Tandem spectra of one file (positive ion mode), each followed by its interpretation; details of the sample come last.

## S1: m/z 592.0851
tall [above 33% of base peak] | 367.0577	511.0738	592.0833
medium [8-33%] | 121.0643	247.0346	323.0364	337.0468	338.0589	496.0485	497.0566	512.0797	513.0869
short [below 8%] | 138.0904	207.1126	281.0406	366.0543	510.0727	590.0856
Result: Unknown. It comes off at 11.3 min.

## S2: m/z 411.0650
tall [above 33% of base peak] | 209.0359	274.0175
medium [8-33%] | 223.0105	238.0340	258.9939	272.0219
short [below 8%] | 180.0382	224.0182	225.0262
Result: No annotation. It comes off at 10.8 min.

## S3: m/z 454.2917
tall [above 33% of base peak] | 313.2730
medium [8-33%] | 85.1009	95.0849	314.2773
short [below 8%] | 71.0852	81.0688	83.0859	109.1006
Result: Level 3: LPE 16:0 | C21H44NO7P | [M+H]+. It comes off at 11.4 min.
Peak assignments: 71.0852 C5H11+; 81.0688 C6H9+; 83.0859 C6H11+; 85.1009 C6H13+; 95.0849 C7H11+; 109.1006 C8H13+; 313.2730 C19H37O3+

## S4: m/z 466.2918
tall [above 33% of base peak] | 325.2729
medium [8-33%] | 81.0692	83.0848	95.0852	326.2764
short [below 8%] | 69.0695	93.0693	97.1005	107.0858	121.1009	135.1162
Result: Level 3: LPE 17:1 | C22H44NO7P | [M+H]+. The chain is known only by its carbons and double bonds. It comes off at 11.2 min.
Peak assignments: 69.0695 C5H9+; 81.0692 C6H9+; 83.0848 C6H11+; 93.0693 C7H9+; 95.0852 C7H11+; 97.1005 C7H13+; 107.0858 C8H11+; 121.1009 C9H13+; 135.1162 C10H15+; 325.2729 C20H37O3+

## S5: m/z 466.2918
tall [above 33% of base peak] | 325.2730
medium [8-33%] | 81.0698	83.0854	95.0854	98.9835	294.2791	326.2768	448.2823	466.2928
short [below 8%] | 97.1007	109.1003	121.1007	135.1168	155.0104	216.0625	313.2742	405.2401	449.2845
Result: lysophosphatidylethanolamine; LPE 17:1; C22H44NO7P; [M+H]+. It comes off at 11.5 min.
Peak assignments: 81.0698 C6H9+; 83.0854 C6H11+; 95.0854 C7H11+; 97.1007 C7H13+; 98.9835 H4O4P+; 109.1003 C8H13+; 121.1007 C9H13+; 135.1168 C10H15+; 155.0104 C3H8O5P+; 216.0625 C5H15NO6P+; 294.2791 C19H36NO+; 313.2742 C19H37O3+; 325.2730 C20H37O3+; 405.2401 C20H38O6P+ (loss of C2H7NO); 448.2823 C22H43NO6P+ (loss of H2O); 466.2928 C22H45NO7P+ (precursor)

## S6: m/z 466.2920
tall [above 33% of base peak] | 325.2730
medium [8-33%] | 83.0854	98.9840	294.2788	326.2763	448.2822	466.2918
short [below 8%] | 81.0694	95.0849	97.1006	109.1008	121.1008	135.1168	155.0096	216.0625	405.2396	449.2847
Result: lysophosphatidylethanolamine; LPE 17:1; C22H44NO7P; [M+H]+. It comes off at 11.4 min.
Peak assignments: 81.0694 C6H9+; 83.0854 C6H11+; 95.0849 C7H11+; 97.1006 C7H13+; 98.9840 H4O4P+; 109.1008 C8H13+; 121.1008 C9H13+; 135.1168 C10H15+; 155.0096 C3H8O5P+; 216.0625 C5H15NO6P+; 294.2788 C19H36NO+; 325.2730 C20H37O3+; 405.2396 C20H38O6P+ (loss of C2H7NO); 448.2822 C22H43NO6P+ (loss of H2O); 466.2918 C22H45NO7P+ (precursor)

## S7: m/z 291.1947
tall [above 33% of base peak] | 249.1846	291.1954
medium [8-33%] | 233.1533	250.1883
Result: Composition C18H27O3+; not identified further. Estimated probability 1.00. It comes off at 11.1 min.
Possible structures (probability): COC(=O)CC(O)c1cc(C(C)(C)C)c(O)c(C(C)(C)C)c1 as [M+H-H2O]+: 8%; 1-(3,5-ditert-butyl-4-hydroxyphenyl)butane-1,3-dione, CC(=O)CC(=O)c1cc(C(C)(C)C)c(O)c(C(C)(C)C)c1 as [M+H]+: 5%; none of these: 87%
Peak assignments: 233.1533 C15H21O2+ (loss of C3H6O); 249.1846 C16H25O2+ (loss of C2H2O); 291.1954 C18H27O3+ (precursor)

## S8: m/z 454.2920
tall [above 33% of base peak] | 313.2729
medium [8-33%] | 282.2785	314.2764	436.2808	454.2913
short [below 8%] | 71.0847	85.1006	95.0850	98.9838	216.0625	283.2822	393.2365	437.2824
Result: Level 3: LPE 16:0 | C21H44NO7P | [M+H]+. It comes off at 11.6 min.
Peak assignments: 71.0847 C5H11+; 85.1006 C6H13+; 95.0850 C7H11+; 98.9838 H4O4P+; 216.0625 C5H15NO6P+; 282.2785 C18H36NO+; 313.2729 C19H37O3+; 393.2365 C19H38O6P+ (loss of C2H7NO); 436.2808 C21H43NO6P+ (loss of H2O); 454.2913 C21H45NO7P+ (precursor)

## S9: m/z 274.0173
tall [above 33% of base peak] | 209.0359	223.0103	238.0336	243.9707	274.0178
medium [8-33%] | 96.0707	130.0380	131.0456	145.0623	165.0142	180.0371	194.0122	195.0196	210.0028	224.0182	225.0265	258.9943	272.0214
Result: No confident match or formula. It comes off at 10.8 min.

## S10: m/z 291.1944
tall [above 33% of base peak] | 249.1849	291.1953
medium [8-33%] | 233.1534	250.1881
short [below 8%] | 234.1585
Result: Composition C18H27O3+; not identified further. Estimated probability 1.00. It comes off at 11.0 min.
Possible structures (probability): COC(=O)CC(O)c1cc(C(C)(C)C)c(O)c(C(C)(C)C)c1 as [M+H-H2O]+: 8%; 1-(3,5-ditert-butyl-4-hydroxyphenyl)butane-1,3-dione, CC(=O)CC(=O)c1cc(C(C)(C)C)c(O)c(C(C)(C)C)c1 as [M+H]+: 5%; none of these: 87%
Peak assignments: 233.1534 C15H21O2+ (loss of C3H6O); 249.1849 C16H25O2+ (loss of C2H2O); 291.1953 C18H27O3+ (precursor)

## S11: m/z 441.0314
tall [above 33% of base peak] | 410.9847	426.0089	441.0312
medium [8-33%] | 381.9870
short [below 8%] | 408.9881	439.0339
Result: No confident match or formula. It comes off at 10.9 min.

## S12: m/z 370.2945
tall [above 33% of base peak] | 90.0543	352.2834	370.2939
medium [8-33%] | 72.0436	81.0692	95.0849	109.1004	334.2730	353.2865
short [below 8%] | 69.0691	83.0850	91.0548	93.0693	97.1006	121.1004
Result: Composition C21H40NO4+; not identified further. Estimated probability 1.00. It comes off at 10.6 min.
Peak assignments: 69.0691 C5H9+; 72.0436 C3H6NO+; 81.0692 C6H9+; 83.0850 C6H11+; 90.0543 C3H8NO2+; 93.0693 C7H9+; 95.0849 C7H11+; 97.1006 C7H13+; 109.1004 C8H13+; 121.1004 C9H13+; 334.2730 C21H36NO2+ (loss of 2 H2O); 352.2834 C21H38NO3+ (loss of H2O); 370.2939 C21H40NO4+ (precursor)

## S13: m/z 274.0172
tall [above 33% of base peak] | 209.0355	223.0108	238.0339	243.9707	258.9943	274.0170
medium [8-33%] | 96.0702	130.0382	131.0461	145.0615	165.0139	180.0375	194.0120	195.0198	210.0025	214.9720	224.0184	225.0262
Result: No annotation. It comes off at 10.8 min.

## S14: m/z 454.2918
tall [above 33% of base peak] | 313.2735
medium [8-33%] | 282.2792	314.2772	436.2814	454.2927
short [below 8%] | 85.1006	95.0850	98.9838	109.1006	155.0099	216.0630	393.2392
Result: LPE 16:0, C21H44NO7P, [M+H]+; lysophosphatidylethanolamine by its class-specific fragments. It comes off at 11.6 min.
Peak assignments: 85.1006 C6H13+; 95.0850 C7H11+; 98.9838 H4O4P+; 109.1006 C8H13+; 155.0099 C3H8O5P+; 216.0630 C5H15NO6P+; 282.2792 C18H36NO+; 313.2735 C19H37O3+; 393.2392 C19H38O6P+ (loss of C2H7NO); 436.2814 C21H43NO6P+ (loss of H2O); 454.2927 C21H45NO7P+ (precursor)

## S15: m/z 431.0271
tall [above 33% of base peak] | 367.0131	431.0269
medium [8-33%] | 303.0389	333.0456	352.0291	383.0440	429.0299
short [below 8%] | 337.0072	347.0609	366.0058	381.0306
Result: Not annotated. It comes off at 10.7 min.

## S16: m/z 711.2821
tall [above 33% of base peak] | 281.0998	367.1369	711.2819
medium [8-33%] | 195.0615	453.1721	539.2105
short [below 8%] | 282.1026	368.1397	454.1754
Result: Composition C32H48NaO16+; not identified further. Estimated probability 0.99. It comes off at 11.9 min.
Peak assignments: 195.0615 C8H12NaO4+; 711.2819 C32H48NaO16+ (precursor)

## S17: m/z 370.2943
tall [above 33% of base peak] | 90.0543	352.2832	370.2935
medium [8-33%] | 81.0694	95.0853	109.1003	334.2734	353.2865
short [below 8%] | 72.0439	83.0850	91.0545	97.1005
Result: Composition C21H40NO4+; not identified further. Estimated probability 1.00. It comes off at 10.6 min.
Peak assignments: 72.0439 C3H6NO+; 81.0694 C6H9+; 83.0850 C6H11+; 90.0543 C3H8NO2+; 91.0545 C7H7+; 95.0853 C7H11+; 97.1005 C7H13+; 109.1003 C8H13+; 334.2734 C21H36NO2+ (loss of 2 H2O); 352.2832 C21H38NO3+ (loss of H2O); 370.2935 C21H40NO4+ (precursor)

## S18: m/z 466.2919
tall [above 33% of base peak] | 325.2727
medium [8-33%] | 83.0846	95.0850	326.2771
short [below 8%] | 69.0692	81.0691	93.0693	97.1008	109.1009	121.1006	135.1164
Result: Fragments are those of a lysophosphatidylethanolamine. Mass fits LPE 17:1, C22H44NO7P, as [M+H]+. It comes off at 11.2 min.
Peak assignments: 69.0692 C5H9+; 81.0691 C6H9+; 83.0846 C6H11+; 93.0693 C7H9+; 95.0850 C7H11+; 97.1008 C7H13+; 109.1009 C8H13+; 121.1006 C9H13+; 135.1164 C10H15+; 325.2727 C20H37O3+

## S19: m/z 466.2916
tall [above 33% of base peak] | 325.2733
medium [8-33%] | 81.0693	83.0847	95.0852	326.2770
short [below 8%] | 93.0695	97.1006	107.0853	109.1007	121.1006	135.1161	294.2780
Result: Level 3: LPE 17:1 | C22H44NO7P | [M+H]+. It comes off at 11.2 min.
Peak assignments: 81.0693 C6H9+; 83.0847 C6H11+; 93.0695 C7H9+; 95.0852 C7H11+; 97.1006 C7H13+; 107.0853 C8H11+; 109.1007 C8H13+; 121.1006 C9H13+; 135.1161 C10H15+; 294.2780 C19H36NO+; 325.2733 C20H37O3+

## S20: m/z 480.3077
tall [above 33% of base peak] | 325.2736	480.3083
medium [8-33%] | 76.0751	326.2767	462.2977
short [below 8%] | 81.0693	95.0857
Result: Likely formula C23H46NO7P ([M+H]+, ion C23H47NO7P+). Class: Glycerophospholipids. Estimated probability 0.99. It comes off at 11.6 min.
Possible structures for C23H46NO7P [M+H]+ (probability): CCCCCCCC=CCCCCCCCC(=O)OCC(O)COP(=O)(O)OCCNC (in silico): 15%; CCCCCCC1CC1CCCCCCCC(=O)OCC(O)COP(=O)(O)OCCNC (in silico): 4%; none of these: 81%
Peak assignments: 76.0751 C3H10NO+; 81.0693 C6H9+; 95.0857 C7H11+; 325.2736 C20H37O3+; 462.2977 C23H45NO6P+ (loss of H2O); 480.3083 C23H47NO7P+ (precursor)

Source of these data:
Source: Burkholderia cenocepacia
Instrument: impact II
Sample: method: positive mode, impact II; strain: J2315; genotype: wild type; medium: M9 minimal medium; extract: ethyl acetate
Study: 04142022 B.cenocepacia pigment specific metabolism
Tags: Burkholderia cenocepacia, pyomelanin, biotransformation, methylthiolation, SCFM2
